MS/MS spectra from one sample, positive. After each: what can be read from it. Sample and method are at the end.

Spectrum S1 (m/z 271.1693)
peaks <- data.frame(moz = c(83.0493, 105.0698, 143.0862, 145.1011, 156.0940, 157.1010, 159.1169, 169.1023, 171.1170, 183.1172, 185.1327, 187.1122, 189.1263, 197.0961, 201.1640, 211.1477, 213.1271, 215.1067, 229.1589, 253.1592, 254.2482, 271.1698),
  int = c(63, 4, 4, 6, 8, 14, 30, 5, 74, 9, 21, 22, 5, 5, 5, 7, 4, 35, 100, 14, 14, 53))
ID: The ion is C18H23O2+. Eluted at 9.4 min.
Peaks:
- 83.0493: C5H7O+
- 105.0698: C8H9+
- 145.1011: C11H13+
- 157.1010: C12H13+
- 159.1169: C12H15+
- 171.1170: C13H15+
- 183.1172: C14H15+ (C4H8O2 lost)
- 185.1327: C14H17+ (C4H6O2 lost)
- 187.1122: C13H15O+ (C5H8O lost)
- 197.0961: C14H13O+ (C4H10O lost)
- 201.1640: C15H21+ (C3H2O2 lost)
- 211.1477: C16H19+ (C2H4O2 lost)
- 213.1271: C15H17O+ (C3H6O lost)
- 215.1067: C14H15O2+ (C4H8 lost)
- 229.1589: C16H21O+ (C2H2O lost)
- 253.1592: C18H21O+ (H2O lost)
- 271.1698: C18H23O2+ (precursor)

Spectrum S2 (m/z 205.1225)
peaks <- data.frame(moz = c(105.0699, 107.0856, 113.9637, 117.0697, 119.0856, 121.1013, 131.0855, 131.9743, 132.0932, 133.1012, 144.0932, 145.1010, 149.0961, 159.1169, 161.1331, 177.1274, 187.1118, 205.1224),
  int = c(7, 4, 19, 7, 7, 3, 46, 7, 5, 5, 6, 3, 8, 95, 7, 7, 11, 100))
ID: The ion is C13H17O2+. Eluted at 9.5 min.
Peaks:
- 105.0699: C8H9+
- 117.0697: C9H9+ (C4H8O2 lost)
- 119.0856: C9H11+ (C4H6O2 lost)
- 131.0855: C10H11+ (C3H6O2 lost)
- 133.1012: C10H13+ (C3H4O2 lost)
- 149.0961: C10H13O+ (C3H4O lost)
- 159.1169: C12H15+ (CH2O2 lost)
- 161.1331: C12H17+ (CO2 lost)
- 177.1274: C12H17O+ (CO lost)
- 187.1118: C13H15O+ (H2O lost)
- 205.1224: C13H17O2+ (precursor)

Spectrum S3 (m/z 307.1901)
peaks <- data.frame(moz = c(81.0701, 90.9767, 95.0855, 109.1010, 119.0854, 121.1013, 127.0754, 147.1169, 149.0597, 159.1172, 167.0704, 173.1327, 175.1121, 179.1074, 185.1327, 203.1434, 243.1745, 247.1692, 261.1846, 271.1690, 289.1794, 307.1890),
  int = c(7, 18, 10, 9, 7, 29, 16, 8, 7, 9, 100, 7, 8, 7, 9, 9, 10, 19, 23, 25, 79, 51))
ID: The ion is C18H27O4+. Eluted at 9.6 min.
Peaks:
- 81.0701: C6H9+
- 95.0855: C7H11+
- 109.1010: C8H13+
- 119.0854: C9H11+
- 121.1013: C9H13+
- 127.0754: C7H11O2+
- 147.1169: C11H15+
- 149.0597: C9H9O2+
- 159.1172: C12H15+
- 167.0704: C9H11O3+
- 173.1327: C13H17+
- 175.1121: C12H15O+
- 179.1074: C11H15O2+
- 185.1327: C14H17+
- 203.1434: C14H19O+
- 243.1745: C17H23O+ (CH2O2 + H2O lost)
- 247.1692: C16H23O2+ (C2H4O2 lost)
- 261.1846: C17H25O2+ (CH2O2 lost)
- 271.1690: C18H23O2+ (2 H2O lost)
- 289.1794: C18H25O3+ (H2O lost)
- 307.1890: C18H27O4+ (precursor)

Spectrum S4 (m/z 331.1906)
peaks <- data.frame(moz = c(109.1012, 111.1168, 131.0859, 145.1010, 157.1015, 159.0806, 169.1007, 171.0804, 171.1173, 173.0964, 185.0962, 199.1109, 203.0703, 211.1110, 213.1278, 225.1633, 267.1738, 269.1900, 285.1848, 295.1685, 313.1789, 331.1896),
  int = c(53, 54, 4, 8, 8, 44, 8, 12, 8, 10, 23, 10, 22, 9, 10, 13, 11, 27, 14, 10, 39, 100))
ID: The ion is C20H27O4+. Eluted at 9.0 min.
Peaks:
- 109.1012: C8H13+
- 111.1168: C8H15+
- 131.0859: C10H11+
- 145.1010: C11H13+
- 157.1015: C12H13+
- 159.0806: C11H11O+
- 169.1007: C13H13+
- 171.0804: C12H11O+
- 171.1173: C13H15+
- 173.0964: C12H13O+
- 185.0962: C13H13O+
- 199.1109: C14H15O+
- 203.0703: C12H11O3+
- 211.1110: C15H15O+
- 213.1278: C15H17O+
- 225.1633: C17H21+
- 267.1738: C19H23O+ (CH2O2 + H2O lost)
- 269.1900: C19H25O+ (CH2O3 lost)
- 285.1848: C19H25O2+ (CH2O2 lost)
- 295.1685: C20H23O2+ (2 H2O lost)
- 313.1789: C20H25O3+ (H2O lost)
- 331.1896: C20H27O4+ (precursor)

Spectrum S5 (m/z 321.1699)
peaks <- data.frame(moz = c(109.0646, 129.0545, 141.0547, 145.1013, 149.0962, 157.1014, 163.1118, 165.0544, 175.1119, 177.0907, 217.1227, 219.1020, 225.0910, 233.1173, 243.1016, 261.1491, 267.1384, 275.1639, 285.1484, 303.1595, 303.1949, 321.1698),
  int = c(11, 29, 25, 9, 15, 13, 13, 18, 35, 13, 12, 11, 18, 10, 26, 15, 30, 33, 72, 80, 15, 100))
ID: C18H25O5+; most likely C18H24O5 as [M+H]+. No structure assigned. Eluted at 8.3 min.
Structure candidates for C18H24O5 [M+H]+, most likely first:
- Tricycloalternarene a, CC(CCC(=O)O)C1=CCC2(C)OC3=C(CC12)C(=O)C(O)CC3 (0.06)
- Tricycloalternarene L, CC(CCC(=O)O)C1=CCC2(C)OC3=C(CC12)C(=O)CCC3O (0.04)
- not listed (0.90)
Peaks:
- 109.0646: C7H9O+
- 129.0545: C6H9O3+
- 141.0547: C7H9O3+
- 145.1013: C11H13+
- 149.0962: C10H13O+
- 157.1014: C12H13+
- 163.1118: C11H15O+
- 165.0544: C9H9O3+
- 175.1119: C12H15O+
- 177.0907: C11H13O2+
- 217.1227: C14H17O2+
- 219.1020: C13H15O3+
- 225.0910: C15H13O2+ (C3H12O3 lost)
- 233.1173: C14H17O3+ (C4H8O2 lost)
- 243.1016: C15H15O3+ (C3H10O2 lost)
- 261.1491: C16H21O3+ (C2H4O2 lost)
- 267.1384: C18H19O2+ (3 H2O lost)
- 275.1639: C17H23O3+ (CH2O2 lost)
- 285.1484: C18H21O3+ (2 H2O lost)
- 303.1595: C18H23O4+ (H2O lost)
- 321.1698: C18H25O5+ (precursor)

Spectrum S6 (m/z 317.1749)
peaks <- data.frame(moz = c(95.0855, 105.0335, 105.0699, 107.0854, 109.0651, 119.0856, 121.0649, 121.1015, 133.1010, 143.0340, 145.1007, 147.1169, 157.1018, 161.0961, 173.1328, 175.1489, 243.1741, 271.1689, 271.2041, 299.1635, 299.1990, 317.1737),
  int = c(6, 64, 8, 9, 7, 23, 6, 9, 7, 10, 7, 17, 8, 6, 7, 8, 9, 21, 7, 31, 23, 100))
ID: The ion is C19H25O4+. Eluted at 9.5 min.
Peaks:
- 95.0855: C7H11+
- 105.0335: C7H5O+
- 105.0699: C8H9+
- 107.0854: C8H11+
- 109.0651: C7H9O+
- 119.0856: C9H11+
- 121.0649: C8H9O+
- 121.1015: C9H13+
- 133.1010: C10H13+
- 143.0340: C6H7O4+
- 145.1007: C11H13+
- 147.1169: C11H15+
- 157.1018: C12H13+
- 161.0961: C11H13O+
- 173.1328: C13H17+
- 175.1489: C13H19+
- 243.1741: C17H23O+ (C2H2O3 lost)
- 271.1689: C18H23O2+ (CH2O2 lost)
- 299.1635: C19H23O3+ (H2O lost)
- 317.1737: C19H25O4+ (precursor)

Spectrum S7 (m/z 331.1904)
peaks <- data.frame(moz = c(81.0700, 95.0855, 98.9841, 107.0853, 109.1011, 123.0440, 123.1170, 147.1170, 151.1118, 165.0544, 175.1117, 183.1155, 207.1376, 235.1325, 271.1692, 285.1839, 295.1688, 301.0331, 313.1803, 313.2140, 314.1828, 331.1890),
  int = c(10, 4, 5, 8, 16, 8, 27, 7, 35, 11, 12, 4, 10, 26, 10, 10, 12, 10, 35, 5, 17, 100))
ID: The ion is C20H27O4+. Eluted at 9.5 min.
Peaks:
- 81.0700: C6H9+
- 95.0855: C7H11+
- 107.0853: C8H11+
- 109.1011: C8H13+
- 123.0440: C7H7O2+
- 123.1170: C9H15+
- 147.1170: C11H15+
- 151.1118: C10H15O+
- 165.0544: C9H9O3+
- 175.1117: C12H15O+
- 207.1376: C13H19O2+
- 235.1325: C14H19O3+ (C6H8O lost)
- 271.1692: C18H23O2+ (C2H4O2 lost)
- 285.1839: C19H25O2+ (CH2O2 lost)
- 295.1688: C20H23O2+ (2 H2O lost)
- 313.1803: C20H25O3+ (H2O lost)
- 331.1890: C20H27O4+ (precursor)

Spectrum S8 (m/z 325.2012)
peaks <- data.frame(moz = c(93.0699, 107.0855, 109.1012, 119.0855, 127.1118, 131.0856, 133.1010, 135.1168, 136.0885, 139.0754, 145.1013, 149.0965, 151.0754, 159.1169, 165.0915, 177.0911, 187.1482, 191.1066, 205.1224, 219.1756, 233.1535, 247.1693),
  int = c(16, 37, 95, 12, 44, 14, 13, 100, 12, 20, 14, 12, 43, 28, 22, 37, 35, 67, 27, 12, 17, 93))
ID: C18H29O5+; most likely C18H28O5 as [M+H]+. No structure assigned. Eluted at 9.9 min.
Peaks:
- 93.0699: C7H9+
- 107.0855: C8H11+
- 109.1012: C8H13+
- 119.0855: C9H11+
- 127.1118: C8H15O+
- 131.0856: C10H11+
- 133.1010: C10H13+
- 135.1168: C10H15+
- 136.0885: C9H12O+•
- 139.0754: C8H11O2+
- 145.1013: C11H13+
- 149.0965: C10H13O+
- 151.0754: C9H11O2+
- 159.1169: C12H15+
- 165.0915: C10H13O2+
- 177.0911: C11H13O2+
- 187.1482: C14H19+
- 191.1066: C12H15O2+
- 205.1224: C13H17O2+
- 233.1535: C15H21O2+ (C3H8O3 lost)
- 247.1693: C16H23O2+ (C2H6O3 lost)

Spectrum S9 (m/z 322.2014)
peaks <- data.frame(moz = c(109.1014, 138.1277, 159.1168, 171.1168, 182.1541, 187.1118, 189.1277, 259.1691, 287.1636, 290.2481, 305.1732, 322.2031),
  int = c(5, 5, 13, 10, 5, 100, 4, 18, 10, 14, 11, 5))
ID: The ion is C18H28NO4+. Eluted at 8.3 min.
Peaks:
- 109.1014: C8H13+
- 159.1168: C12H15+
- 171.1168: C13H15+
- 182.1541: C11H20NO+
- 187.1118: C13H15O+
- 189.1277: C13H17O+
- 259.1691: C17H23O2+ (CH5NO2 lost)
- 287.1636: C18H23O3+ (H2O + NH3 lost)
- 322.2031: C18H28NO4+ (precursor)

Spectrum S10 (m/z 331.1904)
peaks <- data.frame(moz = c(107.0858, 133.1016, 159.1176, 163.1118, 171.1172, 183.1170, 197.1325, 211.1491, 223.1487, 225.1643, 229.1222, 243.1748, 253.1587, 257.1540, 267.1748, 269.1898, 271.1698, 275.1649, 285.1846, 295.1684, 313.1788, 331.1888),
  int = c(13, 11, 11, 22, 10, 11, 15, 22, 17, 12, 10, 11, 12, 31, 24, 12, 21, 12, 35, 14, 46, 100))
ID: The ion is C20H27O4+. Eluted at 8.9 min.
Peaks:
- 107.0858: C8H11+
- 133.1016: C10H13+
- 159.1176: C12H15+
- 163.1118: C11H15O+
- 171.1172: C13H15+
- 183.1170: C14H15+
- 197.1325: C15H17+
- 211.1491: C16H19+
- 223.1487: C17H19+
- 225.1643: C17H21+
- 229.1222: C15H17O2+
- 243.1748: C17H23O+ (C3H4O3 lost)
- 253.1587: C18H21O+ (C2H6O3 lost)
- 257.1540: C17H21O2+ (C3H6O2 lost)
- 267.1748: C19H23O+ (CH2O2 + H2O lost)
- 269.1898: C19H25O+ (CH2O3 lost)
- 271.1698: C18H23O2+ (C2H4O2 lost)
- 275.1649: C17H23O3+ (C3H4O lost)
- 285.1846: C19H25O2+ (CH2O2 lost)
- 295.1684: C20H23O2+ (2 H2O lost)
- 313.1788: C20H25O3+ (H2O lost)
- 331.1888: C20H27O4+ (precursor)

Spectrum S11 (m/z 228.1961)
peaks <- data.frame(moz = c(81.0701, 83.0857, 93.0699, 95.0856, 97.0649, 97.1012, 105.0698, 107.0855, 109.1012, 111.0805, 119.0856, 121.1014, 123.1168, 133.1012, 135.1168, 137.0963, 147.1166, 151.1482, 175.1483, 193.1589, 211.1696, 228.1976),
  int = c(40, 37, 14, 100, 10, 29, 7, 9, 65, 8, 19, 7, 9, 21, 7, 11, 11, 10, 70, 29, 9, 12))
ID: The ion is C13H26NO2+. Likely class: Fatty Acyls. Eluted at 8.3 min.
Peaks:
- 81.0701: C6H9+
- 83.0857: C6H11+
- 93.0699: C7H9+
- 95.0856: C7H11+
- 97.0649: C6H9O+
- 97.1012: C7H13+
- 105.0698: C8H9+
- 107.0855: C8H11+
- 109.1012: C8H13+
- 111.0805: C7H11O+
- 119.0856: C9H11+
- 121.1014: C9H13+
- 123.1168: C9H15+
- 133.1012: C10H13+ (C3H13NO2 lost)
- 135.1168: C10H15+ (C3H11NO2 lost)
- 147.1166: C11H15+ (C2H11NO2 lost)
- 151.1482: C11H19+ (C2H7NO2 lost)
- 175.1483: C13H19+ (2 H2O + NH3 lost)
- 193.1589: C13H21O+ (H2O + NH3 lost)
- 211.1696: C13H23O2+ (NH3 lost)
- 228.1976: C13H26NO2+ (precursor)

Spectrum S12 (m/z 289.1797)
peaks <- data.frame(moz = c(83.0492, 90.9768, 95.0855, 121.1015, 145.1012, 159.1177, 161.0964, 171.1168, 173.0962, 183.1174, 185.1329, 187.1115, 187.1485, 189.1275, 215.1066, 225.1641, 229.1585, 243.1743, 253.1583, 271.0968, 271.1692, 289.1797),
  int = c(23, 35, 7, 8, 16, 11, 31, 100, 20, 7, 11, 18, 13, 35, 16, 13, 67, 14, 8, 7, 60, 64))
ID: The ion is C18H25O3+. Eluted at 9.4 min.
Peaks:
- 83.0492: C5H7O+
- 95.0855: C7H11+
- 121.1015: C9H13+
- 145.1012: C11H13+
- 159.1177: C12H15+
- 161.0964: C11H13O+
- 171.1168: C13H15+
- 173.0962: C12H13O+
- 183.1174: C14H15+
- 185.1329: C14H17+
- 187.1115: C13H15O+
- 187.1485: C14H19+
- 189.1275: C13H17O+
- 215.1066: C14H15O2+ (C4H10O lost)
- 225.1641: C17H21+ (CH2O2 + H2O lost)
- 229.1585: C16H21O+ (C2H4O2 lost)
- 243.1743: C17H23O+ (CH2O2 lost)
- 253.1583: C18H21O+ (2 H2O lost)
- 271.1692: C18H23O2+ (H2O lost)
- 289.1797: C18H25O3+ (precursor)

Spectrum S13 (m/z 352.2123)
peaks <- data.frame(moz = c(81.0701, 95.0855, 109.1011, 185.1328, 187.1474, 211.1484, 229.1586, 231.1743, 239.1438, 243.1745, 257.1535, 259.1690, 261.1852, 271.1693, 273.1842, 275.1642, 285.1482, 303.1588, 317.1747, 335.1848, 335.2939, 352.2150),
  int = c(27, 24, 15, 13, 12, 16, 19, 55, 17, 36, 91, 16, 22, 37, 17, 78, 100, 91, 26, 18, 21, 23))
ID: The ion is C19H30NO5+. Eluted at 9.9 min.
Peaks:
- 81.0701: C6H9+
- 95.0855: C7H11+
- 109.1011: C8H13+
- 185.1328: C14H17+
- 187.1474: C14H19+
- 211.1484: C16H19+
- 229.1586: C16H21O+
- 231.1743: C16H23O+
- 239.1438: C17H19O+
- 243.1745: C17H23O+
- 257.1535: C17H21O2+ (C2H9NO3 lost)
- 259.1690: C17H23O2+ (C2H7NO3 lost)
- 261.1852: C17H25O2+ (C2H5NO3 lost)
- 271.1693: C18H23O2+ (CH7NO3 lost)
- 273.1842: C18H25O2+ (CH5NO3 lost)
- 275.1642: C17H23O3+ (C2H7NO2 lost)
- 285.1482: C18H21O3+ (CH9NO2 lost)
- 303.1588: C18H23O4+ (CH7NO lost)
- 317.1747: C19H25O4+ (H2O + NH3 lost)
- 335.1848: C19H27O5+ (NH3 lost)
- 352.2150: C19H30NO5+ (precursor)

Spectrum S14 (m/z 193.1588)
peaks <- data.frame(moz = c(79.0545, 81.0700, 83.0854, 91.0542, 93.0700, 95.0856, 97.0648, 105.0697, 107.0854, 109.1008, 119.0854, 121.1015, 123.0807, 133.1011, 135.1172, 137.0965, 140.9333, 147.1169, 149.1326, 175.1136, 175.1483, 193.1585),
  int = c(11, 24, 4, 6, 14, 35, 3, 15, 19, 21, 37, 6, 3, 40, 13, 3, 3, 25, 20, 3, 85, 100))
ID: The ion is C13H21O+. Possibly formed in the source. Eluted at 8.3 min.
Peaks:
- 79.0545: C6H7+
- 81.0700: C6H9+
- 83.0854: C6H11+
- 91.0542: C7H7+
- 93.0700: C7H9+
- 95.0856: C7H11+ (C6H10O lost)
- 105.0697: C8H9+ (C5H12O lost)
- 107.0854: C8H11+ (C5H10O lost)
- 109.1008: C8H13+ (C5H8O lost)
- 119.0854: C9H11+ (C4H10O lost)
- 121.1015: C9H13+ (C4H8O lost)
- 133.1011: C10H13+ (C3H8O lost)
- 135.1172: C10H15+ (C3H6O lost)
- 147.1169: C11H15+ (C2H6O lost)
- 149.1326: C11H17+ (C2H4O lost)
- 175.1483: C13H19+ (H2O lost)
- 193.1585: C13H21O+ (precursor)

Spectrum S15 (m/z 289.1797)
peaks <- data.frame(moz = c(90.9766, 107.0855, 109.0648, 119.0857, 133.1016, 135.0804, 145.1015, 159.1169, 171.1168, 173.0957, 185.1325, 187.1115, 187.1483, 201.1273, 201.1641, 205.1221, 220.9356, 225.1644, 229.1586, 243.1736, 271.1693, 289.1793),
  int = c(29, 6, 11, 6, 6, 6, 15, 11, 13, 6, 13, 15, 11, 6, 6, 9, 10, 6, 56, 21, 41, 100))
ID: The ion is C18H25O3+. Eluted at 8.2 min.
Peaks:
- 107.0855: C8H11+
- 109.0648: C7H9O+
- 119.0857: C9H11+
- 133.1016: C10H13+
- 135.0804: C9H11O+
- 145.1015: C11H13+
- 159.1169: C12H15+
- 171.1168: C13H15+
- 173.0957: C12H13O+
- 185.1325: C14H17+
- 187.1115: C13H15O+
- 187.1483: C14H19+
- 201.1273: C14H17O+ (C4H8O2 lost)
- 201.1641: C15H21+ (C3H4O3 lost)
- 205.1221: C13H17O2+ (C5H8O lost)
- 225.1644: C17H21+ (CH2O2 + H2O lost)
- 229.1586: C16H21O+ (C2H4O2 lost)
- 243.1736: C17H23O+ (CH2O2 lost)
- 271.1693: C18H23O2+ (H2O lost)
- 289.1793: C18H25O3+ (precursor)

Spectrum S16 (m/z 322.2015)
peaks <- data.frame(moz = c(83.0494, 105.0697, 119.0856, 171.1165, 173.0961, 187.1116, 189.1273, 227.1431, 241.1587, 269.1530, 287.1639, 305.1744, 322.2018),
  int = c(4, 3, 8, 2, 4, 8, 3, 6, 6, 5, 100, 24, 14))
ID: C18H28NO4+; most likely C18H24O4 as [M+NH4]+. No structure assigned. Eluted at 8.5 min.
Structure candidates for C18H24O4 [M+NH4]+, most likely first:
- CC1=CC(=O)C(C)(CCC(=O)O)C2C3CC4CC12CC4(C)O3 (0.14)
- CC(C=CC1(O)C(C)=C(C2CC2)C(=O)CC1(C)C)=CC(=O)O (0.13)
- C=CCC1=C(C)C(O)(C=CC(C)=CC(=O)O)C(C)(C)CC1=O (0.06)
- CC12CCC34CC3(CC(=O)O)C(=O)CCC4C1(C)CCC2=O (0.06)
- not listed (0.61)
Peaks:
- 83.0494: C5H7O+
- 119.0856: C9H11+
- 187.1116: C13H15O+
- 227.1431: C16H19O+ (C2H9NO3 lost)
- 241.1587: C17H21O+ (CH7NO3 lost)
- 269.1530: C18H21O2+ (2 H2O + NH3 lost)
- 287.1639: C18H23O3+ (H2O + NH3 lost)
- 305.1744: C18H25O4+ (NH3 lost)
- 322.2018: C18H28NO4+ (precursor)

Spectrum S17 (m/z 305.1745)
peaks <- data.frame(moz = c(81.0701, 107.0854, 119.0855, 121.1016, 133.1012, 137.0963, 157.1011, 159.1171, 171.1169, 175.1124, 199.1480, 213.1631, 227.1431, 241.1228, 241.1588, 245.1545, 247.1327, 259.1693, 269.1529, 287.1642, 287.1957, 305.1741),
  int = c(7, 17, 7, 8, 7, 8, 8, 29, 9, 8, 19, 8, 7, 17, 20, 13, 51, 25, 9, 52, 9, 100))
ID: The ion is C18H25O4+. Eluted at 8.4 min.
Peaks:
- 81.0701: C6H9+
- 107.0854: C8H11+
- 119.0855: C9H11+
- 121.1016: C9H13+
- 133.1012: C10H13+
- 137.0963: C9H13O+
- 157.1011: C12H13+
- 159.1171: C12H15+
- 171.1169: C13H15+
- 175.1124: C12H15O+
- 199.1480: C15H19+
- 213.1631: C16H21+ (C2H4O4 lost)
- 227.1431: C16H19O+ (C2H6O3 lost)
- 241.1228: C16H17O2+ (C2H8O2 lost)
- 241.1588: C17H21O+ (CH2O2 + H2O lost)
- 245.1545: C16H21O2+ (C2H4O2 lost)
- 247.1327: C15H19O3+ (C3H6O lost)
- 259.1693: C17H23O2+ (CH2O2 lost)
- 269.1529: C18H21O2+ (2 H2O lost)
- 287.1642: C18H23O3+ (H2O lost)
- 305.1741: C18H25O4+ (precursor)

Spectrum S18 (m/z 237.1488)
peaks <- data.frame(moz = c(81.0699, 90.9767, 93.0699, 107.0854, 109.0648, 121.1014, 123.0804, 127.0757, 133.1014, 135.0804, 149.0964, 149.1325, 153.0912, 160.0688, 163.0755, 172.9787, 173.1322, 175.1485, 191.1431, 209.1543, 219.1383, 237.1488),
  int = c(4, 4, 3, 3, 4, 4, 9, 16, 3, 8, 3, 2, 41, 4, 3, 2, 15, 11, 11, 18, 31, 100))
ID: The ion is C14H21O3+. Eluted at 10.0 min.
Peaks:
- 81.0699: C6H9+
- 93.0699: C7H9+
- 107.0854: C8H11+
- 109.0648: C7H9O+
- 121.1014: C9H13+
- 123.0804: C8H11O+
- 127.0757: C7H11O2+
- 133.1014: C10H13+
- 135.0804: C9H11O+
- 149.0964: C10H13O+ (C4H8O2 lost)
- 149.1325: C11H17+ (C3H4O3 lost)
- 153.0912: C9H13O2+ (C5H8O lost)
- 163.0755: C10H11O2+ (C4H10O lost)
- 173.1322: C13H17+ (CH2O2 + H2O lost)
- 175.1485: C13H19+ (CH2O3 lost)
- 191.1431: C13H19O+ (CH2O2 lost)
- 209.1543: C13H21O2+ (CO lost)
- 219.1383: C14H19O2+ (H2O lost)
- 237.1488: C14H21O3+ (precursor)

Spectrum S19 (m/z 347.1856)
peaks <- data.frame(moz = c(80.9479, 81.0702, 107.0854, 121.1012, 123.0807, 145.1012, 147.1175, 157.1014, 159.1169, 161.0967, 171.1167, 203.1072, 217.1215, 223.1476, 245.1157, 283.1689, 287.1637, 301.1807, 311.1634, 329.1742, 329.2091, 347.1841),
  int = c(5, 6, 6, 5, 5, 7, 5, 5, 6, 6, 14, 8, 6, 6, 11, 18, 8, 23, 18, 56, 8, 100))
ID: The ion is C20H27O5+. Eluted at 8.3 min.
Peaks:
- 81.0702: C6H9+
- 107.0854: C8H11+
- 121.1012: C9H13+
- 123.0807: C8H11O+
- 145.1012: C11H13+
- 147.1175: C11H15+
- 157.1014: C12H13+
- 159.1169: C12H15+
- 161.0967: C11H13O+
- 171.1167: C13H15+
- 203.1072: C13H15O2+
- 217.1215: C14H17O2+
- 223.1476: C17H19+
- 283.1689: C19H23O2+ (CH2O2 + H2O lost)
- 287.1637: C18H23O3+ (C2H4O2 lost)
- 301.1807: C19H25O3+ (CH2O2 lost)
- 311.1634: C20H23O3+ (2 H2O lost)
- 329.1742: C20H25O4+ (H2O lost)
- 347.1841: C20H27O5+ (precursor)

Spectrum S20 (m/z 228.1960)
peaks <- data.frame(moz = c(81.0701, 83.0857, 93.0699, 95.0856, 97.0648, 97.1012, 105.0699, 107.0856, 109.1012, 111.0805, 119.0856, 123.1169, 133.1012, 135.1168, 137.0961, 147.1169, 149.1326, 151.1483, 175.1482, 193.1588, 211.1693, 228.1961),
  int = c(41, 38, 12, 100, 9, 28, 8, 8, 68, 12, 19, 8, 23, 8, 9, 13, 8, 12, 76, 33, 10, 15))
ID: The ion is C13H26NO2+. Likely class: Fatty Acyls. Eluted at 8.3 min.
Peaks:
- 81.0701: C6H9+
- 83.0857: C6H11+
- 93.0699: C7H9+
- 95.0856: C7H11+
- 97.0648: C6H9O+
- 97.1012: C7H13+
- 105.0699: C8H9+
- 107.0856: C8H11+
- 109.1012: C8H13+
- 111.0805: C7H11O+
- 119.0856: C9H11+
- 123.1169: C9H15+
- 133.1012: C10H13+ (C3H13NO2 lost)
- 135.1168: C10H15+ (C3H11NO2 lost)
- 147.1169: C11H15+ (C2H11NO2 lost)
- 149.1326: C11H17+ (C2H9NO2 lost)
- 151.1483: C11H19+ (C2H7NO2 lost)
- 175.1482: C13H19+ (2 H2O + NH3 lost)
- 193.1588: C13H21O+ (H2O + NH3 lost)
- 211.1693: C13H23O2+ (NH3 lost)
- 228.1961: C13H26NO2+ (precursor)

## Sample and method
Source given for the study: environmental samples
Acquired on: Q Exactive
Preparation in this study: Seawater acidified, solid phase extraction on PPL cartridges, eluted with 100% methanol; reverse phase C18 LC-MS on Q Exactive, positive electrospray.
Extract: solid phase extraction (PPL), methanol
Material: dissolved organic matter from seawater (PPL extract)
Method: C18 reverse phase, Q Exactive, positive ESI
Study: Lab ETNP 2017 and 2018
MassIVE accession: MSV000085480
